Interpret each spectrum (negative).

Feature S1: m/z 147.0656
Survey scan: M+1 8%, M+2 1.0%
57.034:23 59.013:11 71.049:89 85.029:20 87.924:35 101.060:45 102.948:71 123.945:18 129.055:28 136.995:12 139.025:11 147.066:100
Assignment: Composition C6H11O4-; not identified further. Retention 52 s. CE 57.
Annotated peaks: 57.034: C3H5O- | 59.013: C2H3O2- | 71.049: C4H7O- | 85.029: C4H5O2- | 101.060: C5H9O2- | 129.055: C6H9O3- | 147.066: C6H11O4- (precursor)

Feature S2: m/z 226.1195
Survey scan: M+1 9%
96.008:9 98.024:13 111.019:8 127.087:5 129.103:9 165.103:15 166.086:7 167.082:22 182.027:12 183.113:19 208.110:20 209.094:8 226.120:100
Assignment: C10H16N3O3-; most likely C10H17N3O3 as [M-H]-. No structure assigned. Class: Carboxylic acids and derivatives. Retention 50 s. CE 57.
Structure candidates for C10H17N3O3 [M-H]-, most likely first: CC(C)CC1NC(=O)C(CC(N)=O)NC1=O, p=0.44 | Cordycedipeptide A, CCC(C)C1NC(=O)C(CC(N)=O)NC1=O, p=0.21 | not listed, p=0.35
Annotated peaks: 96.008: C4H2NO2- | 98.024: C4H4NO2- | 111.019: C4H3N2O2- | 127.087: C6H11N2O- | 129.103: C6H13N2O- | 165.103: C9H13N2O- | 166.086: C9H12NO2- | 167.082: C8H11N2O2- | 183.113: C9H15N2O2- | 226.120: C10H16N3O3- (precursor)

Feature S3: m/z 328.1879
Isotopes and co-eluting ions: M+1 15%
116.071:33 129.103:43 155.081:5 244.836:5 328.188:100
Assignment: Composition C15H26N3O5-; not identified further. Retention 52 s. CE 57.
Annotated peaks: 116.071: C5H10NO2- | 129.103: C6H13N2O- | 155.081: C7H11N2O2- | 328.188: C15H26N3O5- (precursor)

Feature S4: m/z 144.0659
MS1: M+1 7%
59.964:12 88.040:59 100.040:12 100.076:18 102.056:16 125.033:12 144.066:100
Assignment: C6H10NO3-; most likely C6H11NO3 as [M-H]-. No structure assigned. Class: Carboxylic acids and derivatives. Retention 52 s. CE 57.
Structure candidates for C6H11NO3 [M-H]-, most likely first: N-Propionylalanine, CCC(=O)NC(C)C(=O)O, p=0.43 | 4-acetamidobutanoate, CC(=O)NCCCC(=O)O, p=0.03 | not listed, p=0.54
Annotated peaks: 88.040: C3H6NO2- | 100.040: C4H6NO2- | 100.076: C5H10NO- | 102.056: C4H8NO2- | 144.066: C6H10NO3- (precursor)

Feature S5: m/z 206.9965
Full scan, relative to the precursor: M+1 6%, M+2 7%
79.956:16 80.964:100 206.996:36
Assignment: C6H7O6S-; most likely C6H8O6S as [M-H]-. No structure assigned. Retention 52 s. CE 57.
Structure candidates for C6H8O6S [M-H]-, most likely first: hydroxy-[5-(hydroxymethyl)furan-2-yl]methanesulfonic acid, O=S(=O)(O)C(O)c1ccc(CO)o1, p=0.31 | 2-(2,5-dioxooxolan-3-yl)ethanesulfonic acid, O=C1CC(CCS(=O)(=O)O)C(=O)O1, p=0.05 | (4-methyl-2,5-dioxooxolan-3-yl)methanesulfonic acid, CC1C(=O)OC(=O)C1CS(=O)(=O)O, p=0.05 | 4.5-Dimethyl-3-hydroxy-2,5-dihydrofuran-2-one sulfate, CC1=C(OS(=O)(=O)O)C(=O)OC1C, p=0.03 | not listed, p=0.56
Annotated peaks: 80.964: HO3S- | 206.996: C6H7O6S- (precursor)

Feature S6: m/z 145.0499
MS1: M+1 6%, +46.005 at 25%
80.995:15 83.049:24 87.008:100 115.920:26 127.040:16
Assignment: Tentative composition C6H9O4-. Retention 48 s. CE 57.
Annotated peaks: 83.049: C5H7O- | 87.008: C3H3O3- | 127.040: C6H7O3-

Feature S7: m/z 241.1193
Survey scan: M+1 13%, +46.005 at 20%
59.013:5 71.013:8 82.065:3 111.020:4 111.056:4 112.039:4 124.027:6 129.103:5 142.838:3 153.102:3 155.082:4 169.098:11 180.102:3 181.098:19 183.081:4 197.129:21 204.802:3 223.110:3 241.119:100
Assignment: Composition C11H17N2O4-; not identified further. Retention 49 s. CE 57.
Annotated peaks: 59.013: C2H3O2- | 71.013: C3H3O2- | 82.065: C5H8N- | 111.020: C4H3N2O2- | 111.056: C5H7N2O- | 112.039: C5H6NO2- | 124.027: C5H4N2O2-• | 129.103: C6H13N2O- | 153.102: C8H13N2O- | 155.082: C7H11N2O2- | 169.098: C8H13N2O2- | 180.102: C10H14NO2- | 181.098: C9H13N2O2- | 197.129: C10H17N2O2- | 241.119: C11H17N2O4- (precursor)

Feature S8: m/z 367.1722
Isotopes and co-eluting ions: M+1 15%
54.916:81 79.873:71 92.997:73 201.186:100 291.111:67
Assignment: Not annotated. Retention 51 s. CE 57.

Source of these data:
Instrument: Thermo Q Exactive HF hybrid Orbitrap
Run type: pooled QC
Sample: factor: Pool; sample source: bacterial growth media; chromatography: HILIC; ACQUITY UPLC BEH Amide (150 x 2.1mm,1.7um); material: Media
Project: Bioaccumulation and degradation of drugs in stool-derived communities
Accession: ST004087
